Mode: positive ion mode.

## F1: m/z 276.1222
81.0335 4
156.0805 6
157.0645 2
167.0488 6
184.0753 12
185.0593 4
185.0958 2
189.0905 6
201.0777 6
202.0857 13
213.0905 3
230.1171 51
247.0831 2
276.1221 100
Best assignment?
C15H18NO4+; most likely C15H17NO4 as [M+H]+. No structure assigned. (p = 0.92). RT 1.8 min.
Peaks: 81.0335 = C5H5O+; 156.0805 = C11H10N+; 157.0645 = C11H9O+; 167.0488 = C12H7O+; 184.0753 = C12H10NO+ (loss of C3H8O3); 185.0593 = C12H9O2+ (loss of C3H9NO2); 189.0905 = C12H13O2+ (loss of C3H5NO2); 201.0777 = C12H11NO2+•; 202.0857 = C12H12NO2+ (loss of C3H6O2); 213.0905 = C14H13O2+ (loss of CH5NO2); 230.1171 = C14H16NO2+ (loss of CH2O2); 276.1221 = precursor

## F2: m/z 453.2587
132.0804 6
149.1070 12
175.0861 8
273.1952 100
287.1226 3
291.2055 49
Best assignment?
C23H37N2O7+; most likely C23H36N2O7 as [M+H]+. No structure assigned. Class: Fatty Acyls. (p = 0.99). RT 1.9 min.
Candidates for C23H36N2O7 [M+H]+, with the chance of each: CC(CCCCCC(=O)N1CCCC1c1cccnc1)OC1OC(CO)C(O)C(O)C1O (in silico): 15%; CCCCCC(CC(=O)N1CCCC1c1cccnc1)OC1OC(CO)C(O)C(O)C1O (in silico): 5%; other: 80%
Peaks: 132.0804 = C9H10N+; 149.1070 = C9H13N2+; 175.0861 = C10H11N2O+; 273.1952 = C17H25N2O+; 291.2055 = C17H27N2O2+

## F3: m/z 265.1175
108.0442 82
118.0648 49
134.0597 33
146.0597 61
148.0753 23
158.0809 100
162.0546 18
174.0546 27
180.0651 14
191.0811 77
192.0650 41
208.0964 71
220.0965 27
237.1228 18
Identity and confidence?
Best ion formula, uncertain: C13H17N2O4+. (p = 0.66). RT 1.7 min.
Peaks: 108.0442 = C6H6NO+; 118.0648 = C8H8N+; 134.0597 = C8H8NO+; 146.0597 = C9H8NO+; 148.0753 = C9H10NO+; 158.0809 = C7H12NO3+; 162.0546 = C9H8NO2+; 174.0546 = C10H8NO2+ (loss of C3H9NO2); 180.0651 = C9H10NO3+ (loss of C4H7NO); 191.0811 = C10H11N2O2+ (loss of C3H6O2); 192.0650 = C10H10NO3+ (loss of C3H7NO); 208.0964 = C11H14NO3+ (loss of C2H3NO); 220.0965 = C12H14NO3+ (loss of CH3NO); 237.1228 = C12H17N2O3+ (loss of CO)

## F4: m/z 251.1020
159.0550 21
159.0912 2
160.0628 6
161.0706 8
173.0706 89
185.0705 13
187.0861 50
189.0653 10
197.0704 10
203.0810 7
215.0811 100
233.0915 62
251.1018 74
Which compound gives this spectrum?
C12H15N2O4+; most likely C12H14N2O4 as [M+H]+. No structure assigned. (p = 0.99). RT 1.8 min.
Candidates for C12H14N2O4 [M+H]+, with the chance of each: 2-(furan-2-yl)-5-(2S,3S,4-trihydroxybutyl)pyrazine, OCC(O)C(O)Cc1cnc(-c2ccco2)cn1: 18%; 2-(furan-2-yl)-6-(2S,3S,4-trihydroxybutyl)pyrazine, OCC(O)C(O)Cc1cncc(-c2ccco2)n1: 12%; OCC(O)C(O)C(O)c1cnc2ccccc2n1: 5%; other: 65%
Peaks: 159.0550 = C9H7N2O+ (loss of C3H8O3); 161.0706 = C9H9N2O+ (loss of C3H6O3); 173.0706 = C10H9N2O+ (loss of C2H6O3); 185.0705 = C11H9N2O+ (loss of CH6O3); 187.0861 = C11H11N2O+ (loss of CH2O2 + H2O); 189.0653 = C10H9N2O2+ (loss of C2H6O2); 197.0704 = C12H9N2O+ (loss of 3 H2O); 203.0810 = C11H11N2O2+ (loss of CH4O2); 215.0811 = C12H11N2O2+ (loss of 2 H2O); 233.0915 = C12H13N2O3+ (loss of H2O); 251.1018 = precursor

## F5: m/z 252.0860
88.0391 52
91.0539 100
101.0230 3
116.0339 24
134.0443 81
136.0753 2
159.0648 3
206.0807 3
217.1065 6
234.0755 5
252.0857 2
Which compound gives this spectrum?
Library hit: Phenylacetylaspartic acid; C12H13NO5; [M+H]+; O=C(O)CC(NC(=O)Cc1ccccc1)C(=O)O. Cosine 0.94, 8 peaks. RT 1.7 min.
Peaks: 88.0391 = C3H6NO2+; 91.0539 = C7H7+ benzyl/tropylium; 116.0339 = C4H6NO3+; 134.0443 = C4H8NO4+ from *NC(CC(=O)O)C(=O)O; 136.0753 = C8H10NO+ from *NC(=O)Cc1ccccc1; 206.0807 = C11H12NO3+ (loss of CH2O2); 234.0755 = C12H12NO4+ (loss of H2O); 252.0857 = precursor

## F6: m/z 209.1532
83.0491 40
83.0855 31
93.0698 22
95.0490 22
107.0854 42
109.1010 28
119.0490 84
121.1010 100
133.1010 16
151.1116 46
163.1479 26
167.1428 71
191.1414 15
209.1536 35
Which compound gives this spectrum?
Composition C13H21O2+; not identified further. (p = 1.00). RT 1.6 min.
Peaks: 83.0491 = C5H7O+; 83.0855 = C6H11+; 93.0698 = C7H9+; 95.0490 = C6H7O+; 107.0854 = C8H11+; 109.1010 = C8H13+; 121.1010 = C9H13+ (loss of C4H8O2); 133.1010 = C10H13+ (loss of C3H8O2); 151.1116 = C10H15O+ (loss of C3H6O); 163.1479 = C12H19+ (loss of CH2O2); 167.1428 = C11H19O+ (loss of C2H2O); 209.1536 = precursor

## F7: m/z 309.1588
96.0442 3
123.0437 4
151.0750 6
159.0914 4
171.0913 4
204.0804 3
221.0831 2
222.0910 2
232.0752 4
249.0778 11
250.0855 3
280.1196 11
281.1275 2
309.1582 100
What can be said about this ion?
C19H21N2O2+; most likely C19H20N2O2 as [M+H]+. No structure assigned. (p = 0.81). RT 1.9 min.
Peaks: 96.0442 = C5H6NO+; 123.0437 = C7H7O2+; 151.0750 = C9H11O2+; 159.0914 = C10H11N2+; 171.0913 = C11H11N2+; 204.0804 = C15H10N+; 221.0831 = C15H11NO+•; 222.0910 = C15H12NO+ (loss of C4H9NO); 232.0752 = C16H10NO+ (loss of C3H11NO); 249.0778 = C16H11NO2+•; 250.0855 = C16H12NO2+ (loss of C3H9N); 280.1196 = C17H16N2O2+•; 281.1275 = C17H17N2O2+ (loss of C2H4); 309.1582 = precursor

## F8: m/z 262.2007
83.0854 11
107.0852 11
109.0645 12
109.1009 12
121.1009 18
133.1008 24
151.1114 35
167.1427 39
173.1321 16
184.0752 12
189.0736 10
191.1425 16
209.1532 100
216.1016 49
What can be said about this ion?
C13H28NO4+; most likely C13H24O4 as [M+NH4]+. No structure assigned. (p = 0.93). RT 1.6 min.
Peaks: 83.0854 = C6H11+; 107.0852 = C8H11+; 109.0645 = C7H9O+; 109.1009 = C8H13+; 121.1009 = C9H13+; 133.1008 = C10H13+; 151.1114 = C10H15O+; 167.1427 = C11H19O+ (loss of C2H9NO3); 173.1321 = C13H17+ (loss of H11NO4); 191.1425 = C13H19O+ (loss of H9NO3); 209.1532 = C13H21O2+ (loss of 2 H2O + NH3)

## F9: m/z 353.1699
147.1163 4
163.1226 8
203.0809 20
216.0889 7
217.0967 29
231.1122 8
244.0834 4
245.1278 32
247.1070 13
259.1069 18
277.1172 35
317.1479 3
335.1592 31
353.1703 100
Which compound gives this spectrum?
Best ion formula, uncertain: C17H25N2O6+. (p = 0.70). RT 1.6 min.
Peaks: 147.1163 = C11H15+; 163.1226 = C10H15N2+; 203.0809 = C11H11N2O2+; 216.0889 = C12H12N2O2+•; 217.0967 = C12H13N2O2+; 231.1122 = C13H15N2O2+; 245.1278 = C14H17N2O2+; 247.1070 = C13H15N2O3+; 259.1069 = C14H15N2O3+ (loss of C3H10O3); 277.1172 = C14H17N2O4+ (loss of C3H8O2); 317.1479 = C17H21N2O4+ (loss of 2 H2O); 335.1592 = C17H23N2O5+ (loss of H2O); 353.1703 = precursor

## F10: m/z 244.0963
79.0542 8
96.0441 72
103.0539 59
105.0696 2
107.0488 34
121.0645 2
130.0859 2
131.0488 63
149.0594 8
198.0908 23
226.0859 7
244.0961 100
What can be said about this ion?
Composition C14H14NO3+; not identified further. (p = 0.94). RT 1.7 min.
Candidates for C14H14NO3 [M]+, with the chance of each: 2-(3-hydroxypyridin-1-ium-1-yl)-3-phenylpropanoate, O=C(O)C(Cc1ccccc1)[n+]1cccc(O)c1: 30%; other: 70%
Peaks: 79.0542 = C6H7+; 96.0441 = C5H6NO+; 103.0539 = C8H7+; 107.0488 = C7H7O+; 131.0488 = C9H7O+; 149.0594 = C9H9O2+ (loss of C5H5NO); 198.0908 = C13H12NO+ (loss of CH2O2); 226.0859 = C14H12NO2+ (loss of H2O); 244.0961 = precursor

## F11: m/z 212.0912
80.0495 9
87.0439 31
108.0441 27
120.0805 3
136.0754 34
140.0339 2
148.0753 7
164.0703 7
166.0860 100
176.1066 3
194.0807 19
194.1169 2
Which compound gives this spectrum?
C10H14NO4+; most likely C10H13NO4 as [M+H]+. No structure assigned. (p = 0.93). RT 1.7 min.
Candidates for C10H13NO4 [M+H]+, with the chance of each: 4-[2-formyl-5-(hydroxymethyl)pyrrol-1-yl]butanoic acid, O=Cc1ccc(CO)n1CCCC(=O)O: 33%; 2-[2-formyl-5-(hydroxymethyl)pyrrol-1-yl]butanoic acid, CCC(C(=O)O)n1c(C=O)ccc1CO: 4%; other: 63%
Peaks: 80.0495 = C5H6N+; 87.0439 = C4H7O2+; 108.0441 = C6H6NO+; 136.0754 = C8H10NO+ (loss of C2H4O3); 148.0753 = C9H10NO+ (loss of CH2O2 + H2O); 164.0703 = C9H10NO2+ (loss of CH4O2); 166.0860 = C9H12NO2+ (loss of CH2O2); 194.0807 = C10H12NO3+ (loss of H2O)

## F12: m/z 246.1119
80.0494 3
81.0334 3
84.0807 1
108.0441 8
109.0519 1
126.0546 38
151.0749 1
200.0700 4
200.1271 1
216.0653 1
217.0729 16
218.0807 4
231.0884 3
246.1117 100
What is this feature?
Composition C14H16NO3+; not identified further. (p = 0.99). RT 1.7 min.
Peaks: 80.0494 = C5H6N+; 81.0334 = C5H5O+; 108.0441 = C6H6NO+; 126.0546 = C6H8NO2+; 200.0700 = C12H10NO2+ (loss of C2H6O); 217.0729 = C12H11NO3+•; 218.0807 = C12H12NO3+ (loss of C2H4); 246.1117 = precursor

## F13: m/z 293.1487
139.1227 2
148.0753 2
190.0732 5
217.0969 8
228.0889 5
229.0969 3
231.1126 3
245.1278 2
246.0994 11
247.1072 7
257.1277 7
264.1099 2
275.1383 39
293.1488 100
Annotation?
C15H21N2O4+; most likely C15H20N2O4 as [M+H]+. No structure assigned. (p = 0.79). RT 1.7 min.
Peaks: 139.1227 = C8H15N2+; 148.0753 = C9H10NO+; 190.0732 = C10H10N2O2+•; 217.0969 = C12H13N2O2+ (loss of C3H8O2); 228.0889 = C13H12N2O2+•; 229.0969 = C13H13N2O2+ (loss of C2H8O2); 231.1126 = C13H15N2O2+ (loss of C2H6O2); 245.1278 = C14H17N2O2+ (loss of CH4O2); 246.0994 = C13H14N2O3+•; 247.1072 = C13H15N2O3+ (loss of C2H6O); 257.1277 = C15H17N2O2+ (loss of 2 H2O); 275.1383 = C15H19N2O3+ (loss of H2O); 293.1488 = precursor

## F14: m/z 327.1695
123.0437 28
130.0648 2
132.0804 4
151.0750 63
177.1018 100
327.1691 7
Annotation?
C19H23N2O3+; most likely C19H22N2O3 as [M+H]+. No structure assigned. (p = 0.87). RT 1.6 min.
Peaks: 123.0437 = C7H7O2+; 151.0750 = C9H11O2+; 177.1018 = C10H13N2O+; 327.1691 = precursor

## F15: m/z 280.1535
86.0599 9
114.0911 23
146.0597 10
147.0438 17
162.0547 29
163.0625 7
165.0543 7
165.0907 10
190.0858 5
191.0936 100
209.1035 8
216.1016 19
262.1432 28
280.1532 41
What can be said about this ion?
Composition C15H22NO4+; not identified further. (p = 1.00). RT 1.7 min.
Peaks: 86.0599 = C4H8NO+; 114.0911 = C6H12NO+; 146.0597 = C9H8NO+; 147.0438 = C9H7O2+; 162.0547 = C9H8NO2+; 165.0543 = C9H9O3+; 165.0907 = C10H13O2+; 190.0858 = C11H12NO2+ (loss of C4H10O2); 191.0936 = C11H13NO2+•; 216.1016 = C13H14NO2+ (loss of C2H8O2); 262.1432 = C15H20NO3+ (loss of H2O); 280.1532 = precursor

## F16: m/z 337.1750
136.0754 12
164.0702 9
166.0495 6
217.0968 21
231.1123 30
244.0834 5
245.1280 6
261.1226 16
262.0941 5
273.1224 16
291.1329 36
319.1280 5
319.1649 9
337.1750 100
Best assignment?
Best ion formula, uncertain: C17H25N2O5+. (p = 0.70). RT 1.9 min.
Peaks: 136.0754 = C8H10NO+; 164.0702 = C9H10NO2+; 166.0495 = C8H8NO3+; 217.0968 = C12H13N2O2+; 231.1123 = C13H15N2O2+; 245.1280 = C14H17N2O2+ (loss of C3H8O3); 261.1226 = C14H17N2O3+ (loss of C3H8O2); 262.0941 = C13H14N2O4+•; 273.1224 = C15H17N2O3+ (loss of C2H8O2); 291.1329 = C15H19N2O4+ (loss of C2H6O); 319.1649 = C17H23N2O4+ (loss of H2O); 337.1750 = precursor

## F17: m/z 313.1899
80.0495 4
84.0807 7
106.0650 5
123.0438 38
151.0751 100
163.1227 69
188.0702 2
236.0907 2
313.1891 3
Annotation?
Composition C19H25N2O2+; not identified further. (p = 0.91). RT 1.8 min.
Peaks: 80.0495 = C5H6N+; 84.0807 = C5H10N+; 106.0650 = C7H8N+; 123.0438 = C7H7O2+; 151.0751 = C9H11O2+; 163.1227 = C10H15N2+; 313.1891 = precursor

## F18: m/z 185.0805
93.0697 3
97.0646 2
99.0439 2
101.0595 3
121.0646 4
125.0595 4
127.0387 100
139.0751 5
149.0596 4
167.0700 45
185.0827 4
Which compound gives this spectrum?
C9H13O4+; most likely C9H12O4 as [M+H]+. No structure assigned. (p = 0.84). RT 1.8 min.
Peaks: 125.0595 = C7H9O2+ (loss of C2H4O2); 127.0387 = C6H7O3+ (loss of C3H6O); 139.0751 = C8H11O2+ (loss of CH2O2); 149.0596 = C9H9O2+ (loss of 2 H2O); 167.0700 = C9H11O3+ (loss of H2O)

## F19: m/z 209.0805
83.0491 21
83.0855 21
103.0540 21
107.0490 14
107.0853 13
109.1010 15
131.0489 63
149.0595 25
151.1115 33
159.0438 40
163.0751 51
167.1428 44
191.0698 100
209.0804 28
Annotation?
Composition C11H13O4+; not identified further. (p = 1.00). RT 1.8 min.
Peaks: 83.0491 = C5H7O+; 103.0540 = C8H7+; 107.0490 = C7H7O+; 107.0853 = C8H11+; 109.1010 = C8H13+ (loss of C3O4); 131.0489 = C9H7O+ (loss of C2H6O3); 149.0595 = C9H9O2+ (loss of C2H4O2); 159.0438 = C10H7O2+ (loss of CH6O2); 163.0751 = C10H11O2+ (loss of CH2O2); 191.0698 = C11H11O3+ (loss of H2O); 209.0804 = precursor

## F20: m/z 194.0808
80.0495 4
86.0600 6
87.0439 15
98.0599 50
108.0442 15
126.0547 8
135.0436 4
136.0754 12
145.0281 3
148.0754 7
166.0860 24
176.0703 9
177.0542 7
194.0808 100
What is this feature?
Composition C10H12NO3+; not identified further. (p = 0.99). RT 1.8 min.
Peaks: 80.0495 = C5H6N+; 86.0600 = C4H8NO+; 87.0439 = C4H7O2+; 98.0599 = C5H8NO+ (loss of C5H4O2); 108.0442 = C6H6NO+ (loss of C4H6O2); 126.0547 = C6H8NO2+ (loss of C4H4O); 135.0436 = C8H7O2+ (loss of C2H5NO); 136.0754 = C8H10NO+ (loss of C2H2O2); 145.0281 = C9H5O2+ (loss of CH7NO); 148.0754 = C9H10NO+ (loss of CH2O2); 166.0860 = C9H12NO2+ (loss of CO); 176.0703 = C10H10NO2+ (loss of H2O); 177.0542 = C10H9O3+ (loss of NH3); 194.0808 = precursor

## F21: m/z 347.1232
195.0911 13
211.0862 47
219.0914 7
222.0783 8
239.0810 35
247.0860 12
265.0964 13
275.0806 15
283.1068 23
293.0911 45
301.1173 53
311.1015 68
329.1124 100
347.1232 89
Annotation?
C17H19N2O6+; most likely C17H18N2O6 as [M+H]+. No structure assigned. (p = 0.97). RT 1.7 min.
Candidates for C17H18N2O6 [M+H]+, with the chance of each: O=C(O)c1cc2c([nH]c3ccccc32)c(C(O)CC(O)C(O)CO)n1 (in silico): 13%; O=C(O)C(O)CC(O)C(O)C(O)c1nccc2c1[nH]c1ccccc12 (in silico): 4%; other: 83%
Peaks: 195.0911 = C13H11N2+; 211.0862 = C13H11N2O+; 219.0914 = C15H11N2+; 239.0810 = C14H11N2O2+; 247.0860 = C16H11N2O+; 265.0964 = C16H13N2O2+ (loss of CH6O4); 275.0806 = C17H11N2O2+ (loss of H8O4); 283.1068 = C16H15N2O3+ (loss of CH2O2 + H2O); 293.0911 = C17H13N2O3+ (loss of 3 H2O); 301.1173 = C16H17N2O4+ (loss of CH2O2); 311.1015 = C17H15N2O4+ (loss of 2 H2O); 329.1124 = C17H17N2O5+ (loss of H2O); 347.1232 = precursor

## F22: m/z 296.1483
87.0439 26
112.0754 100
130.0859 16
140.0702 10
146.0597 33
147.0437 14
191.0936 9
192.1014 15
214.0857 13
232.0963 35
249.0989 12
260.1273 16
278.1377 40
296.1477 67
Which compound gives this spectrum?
C15H22NO5+; most likely C15H21NO5 as [M+H]+. No structure assigned. (p = 0.99). RT 1.7 min.
Peaks: 87.0439 = C4H7O2+; 112.0754 = C6H10NO+; 130.0859 = C6H12NO2+; 140.0702 = C7H10NO2+; 146.0597 = C9H8NO+; 147.0437 = C9H7O2+; 192.1014 = C11H14NO2+; 214.0857 = C13H12NO2+ (loss of C2H10O3); 232.0963 = C13H14NO3+ (loss of C2H8O2); 249.0989 = C13H15NO4+•; 260.1273 = C15H18NO3+ (loss of 2 H2O); 278.1377 = C15H20NO4+ (loss of H2O); 296.1477 = precursor

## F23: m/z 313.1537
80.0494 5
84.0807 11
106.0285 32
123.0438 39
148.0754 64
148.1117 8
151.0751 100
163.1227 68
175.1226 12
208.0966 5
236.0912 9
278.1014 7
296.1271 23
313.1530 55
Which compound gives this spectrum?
C18H21N2O3+; most likely C18H20N2O3 as [M+H]+. No structure assigned. (p = 0.70). RT 1.8 min.
Peaks: 80.0494 = C5H6N+; 84.0807 = C5H10N+; 106.0285 = C6H4NO+; 123.0438 = C7H7O2+; 148.0754 = C9H10NO+; 148.1117 = C10H14N+; 151.0751 = C9H11O2+; 163.1227 = C10H15N2+; 175.1226 = C11H15N2+; 208.0966 = C11H14NO3+; 296.1271 = C18H18NO3+ (loss of NH3); 313.1530 = precursor

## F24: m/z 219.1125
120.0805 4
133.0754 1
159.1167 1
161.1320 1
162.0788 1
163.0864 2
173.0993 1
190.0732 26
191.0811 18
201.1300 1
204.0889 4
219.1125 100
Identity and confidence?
Composition C12H15N2O2+; not identified further. (p = 0.99). RT 1.8 min.
Peaks: 120.0805 = C8H10N+ (loss of C4H5NO2); 163.0864 = C9H11N2O+ (loss of C3H4O); 190.0732 = C10H10N2O2+•; 191.0811 = C10H11N2O2+ (loss of C2H4); 204.0889 = C11H12N2O2+•; 219.1125 = precursor

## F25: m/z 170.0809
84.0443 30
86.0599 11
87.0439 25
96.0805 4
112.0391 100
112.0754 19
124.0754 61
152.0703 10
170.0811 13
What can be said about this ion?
Composition C8H12NO3+; not identified further. (p = 0.99). RT 1.8 min.
Peaks: 84.0443 = C4H6NO+ (loss of C4H6O2); 86.0599 = C4H8NO+ (loss of C4H4O2); 87.0439 = C4H7O2+ (loss of C4H5NO); 96.0805 = C6H10N+ (loss of C2H2O3); 112.0391 = C5H6NO2+ (loss of C3H6O); 112.0754 = C6H10NO+ (loss of C2H2O2); 124.0754 = C7H10NO+ (loss of CH2O2); 152.0703 = C8H10NO2+ (loss of H2O); 170.0811 = precursor

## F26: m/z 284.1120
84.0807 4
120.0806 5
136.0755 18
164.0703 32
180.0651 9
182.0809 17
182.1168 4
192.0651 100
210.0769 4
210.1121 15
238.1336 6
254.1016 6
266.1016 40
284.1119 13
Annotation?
C13H18NO6+; most likely C13H17NO6 as [M+H]+. No structure assigned. (p = 0.84). RT 1.8 min.
Peaks: 84.0807 = C5H10N+; 120.0806 = C8H10N+; 136.0755 = C8H10NO+; 164.0703 = C9H10NO2+; 180.0651 = C9H10NO3+; 182.0809 = C9H12NO3+; 192.0651 = C10H10NO3+ (loss of C3H8O3); 210.1121 = C11H16NO3+ (loss of C2H2O3); 254.1016 = C12H16NO5+ (loss of CH2O); 266.1016 = C13H16NO5+ (loss of H2O); 284.1119 = precursor

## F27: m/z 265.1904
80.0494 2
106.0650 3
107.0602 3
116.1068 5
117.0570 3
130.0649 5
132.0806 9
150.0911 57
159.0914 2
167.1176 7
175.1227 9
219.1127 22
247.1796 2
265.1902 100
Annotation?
Composition C15H25N2O2+; not identified further. (p = 0.96). RT 1.9 min.
Peaks: 106.0650 = C7H8N+; 107.0602 = C6H7N2+; 116.1068 = C6H14NO+; 130.0649 = C9H8N+; 132.0806 = C9H10N+; 150.0911 = C9H12NO+; 167.1176 = C9H15N2O+ (loss of C6H10O); 175.1227 = C11H15N2+ (loss of C4H10O2); 247.1796 = C15H23N2O+ (loss of H2O); 265.1902 = precursor

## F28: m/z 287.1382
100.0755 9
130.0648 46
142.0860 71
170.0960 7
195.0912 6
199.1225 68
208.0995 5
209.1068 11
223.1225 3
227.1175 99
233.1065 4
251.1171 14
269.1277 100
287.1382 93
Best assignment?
C16H19N2O3+; most likely C16H18N2O3 as [M+H]+. No structure assigned. (p = 0.91). RT 1.9 min.
Candidates for C16H18N2O3 [M+H]+, with the chance of each: 2-[1-(2-indol-1-ylacetyl)pyrrolidin-2-yl]acetic acid, O=C(O)CC1CCCN1C(=O)Cn1ccc2ccccc21: 19%; O=C(O)CC1CCCN1CC(=O)c1c[nH]c2ccccc12 (in silico): 7%; other: 74%
Peaks: 100.0755 = C5H10NO+; 130.0648 = C9H8N+; 142.0860 = C7H12NO2+; 170.0960 = C12H12N+; 195.0912 = C13H11N2+ (loss of C3H8O3); 199.1225 = C13H15N2+ (loss of C3H4O3); 209.1068 = C14H13N2+ (loss of C2H6O3); 227.1175 = C14H15N2O+ (loss of C2H4O2); 233.1065 = C16H13N2+ (loss of 3 H2O); 251.1171 = C16H15N2O+ (loss of 2 H2O); 269.1277 = C16H17N2O2+ (loss of H2O); 287.1382 = precursor

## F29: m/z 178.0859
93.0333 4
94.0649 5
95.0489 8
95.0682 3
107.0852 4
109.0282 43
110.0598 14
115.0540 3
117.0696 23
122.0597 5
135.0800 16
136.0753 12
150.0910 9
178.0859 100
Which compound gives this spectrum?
Composition C10H12NO2+; not identified further. (p = 0.93). RT 1.6 min.
Peaks: 93.0333 = C6H5O+ (loss of C4H7NO); 94.0649 = C6H8N+ (loss of C4H4O2); 95.0489 = C6H7O+ (loss of C4H5NO); 107.0852 = C8H11+ (loss of C2HNO2); 109.0282 = C6H5O2+ (loss of C4H7N); 110.0598 = C6H8NO+ (loss of C4H4O); 115.0540 = C9H7+ (loss of CH5NO2); 117.0696 = C9H9+ (loss of CH3NO2); 122.0597 = C7H8NO+ (loss of C3H4O); 135.0800 = C9H11O+ (loss of HNCO); 136.0753 = C8H10NO+ (loss of C2H2O); 150.0910 = C9H12NO+ (loss of CO); 178.0859 = precursor

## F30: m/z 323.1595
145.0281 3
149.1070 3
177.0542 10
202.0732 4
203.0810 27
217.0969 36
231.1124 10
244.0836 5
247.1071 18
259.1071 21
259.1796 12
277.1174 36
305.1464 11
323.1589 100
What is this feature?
C16H23N2O5+; most likely C16H22N2O5 as [M+H]+. No structure assigned. (p = 0.81). RT 1.7 min.
Peaks: 145.0281 = C9H5O2+; 149.1070 = C9H13N2+; 177.0542 = C10H9O3+; 202.0732 = C11H10N2O2+•; 203.0810 = C11H11N2O2+; 217.0969 = C12H13N2O2+; 231.1124 = C13H15N2O2+ (loss of C3H8O3); 244.0836 = C13H12N2O3+•; 247.1071 = C13H15N2O3+ (loss of C3H8O2); 259.1071 = C14H15N2O3+ (loss of C2H8O2); 277.1174 = C14H17N2O4+ (loss of C2H6O); 323.1589 = precursor

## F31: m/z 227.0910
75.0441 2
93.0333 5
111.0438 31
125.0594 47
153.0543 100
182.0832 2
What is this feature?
C11H15O5+; most likely C11H14O5 as [M+H]+. No structure assigned. (p = 0.99). RT 1.7 min.
Candidates for C11H14O5 [M+H]+, with the chance of each: 2-(4-hydroxy-3-methoxyphenyl)-1,3-dioxan-5-ol, COc1cc(C2OCC(O)CO2)ccc1O: 13%; other: 87%
Peaks: 93.0333 = C6H5O+; 111.0438 = C6H7O2+; 125.0594 = C7H9O2+; 153.0543 = C8H9O3+ (loss of C3H6O2)

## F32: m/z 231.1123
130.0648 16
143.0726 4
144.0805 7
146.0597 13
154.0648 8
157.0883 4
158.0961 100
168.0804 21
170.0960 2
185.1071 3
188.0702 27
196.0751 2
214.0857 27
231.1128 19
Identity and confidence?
C13H14N2O2, seen as [M+H]+. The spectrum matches Tetrahydroharman-3-carboxylic acid, OC(=O)C1Cc2c([nH]c3ccccc23)C(C)N1 (MSI level 2). RT 1.6 min.
Peaks: 130.0648 = C9H8N+ indolylmethyl (quinolinium); 144.0805 = C10H10N+ (loss of C3H5NO2); 146.0597 = C9H8NO+ (loss of C4H7NO); 154.0648 = C11H8N+ (loss of C2H7NO2); 158.0961 = C11H12N+ (loss of C2H3NO2); 168.0804 = C12H10N+ (loss of CH5NO2); 170.0960 = C12H12N+ (loss of CH3NO2); 185.1071 = C12H13N2+ (loss of CH2O2); 188.0702 = C11H10NO2+ (loss of C2H5N); 196.0751 = C13H10NO+ (loss of H2O + NH3); 214.0857 = C13H12NO2+ (loss of NH3); 231.1128 = precursor

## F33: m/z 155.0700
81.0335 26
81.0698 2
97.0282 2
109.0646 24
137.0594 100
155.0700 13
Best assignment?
C8H11O3+; most likely C8H10O3 as [M+H]+. No structure assigned. (p = 0.89). RT 1.8 min.
Peaks: 81.0335 = C5H5O+ (loss of C3H6O2); 109.0646 = C7H9O+ (loss of CH2O2); 137.0594 = C8H9O2+ (loss of H2O); 155.0700 = precursor

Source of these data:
MS platform: Q Exactive
Study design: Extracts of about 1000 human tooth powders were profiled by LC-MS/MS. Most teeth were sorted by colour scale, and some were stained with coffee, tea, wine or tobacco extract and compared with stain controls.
Sample metadata: extract: methanol-water (1:1); method: C18 reverse phase, ESI positive, Q Exactive; run type: standard; material: tobacco stain extract
Project: phase2 1000 teeth
Accession: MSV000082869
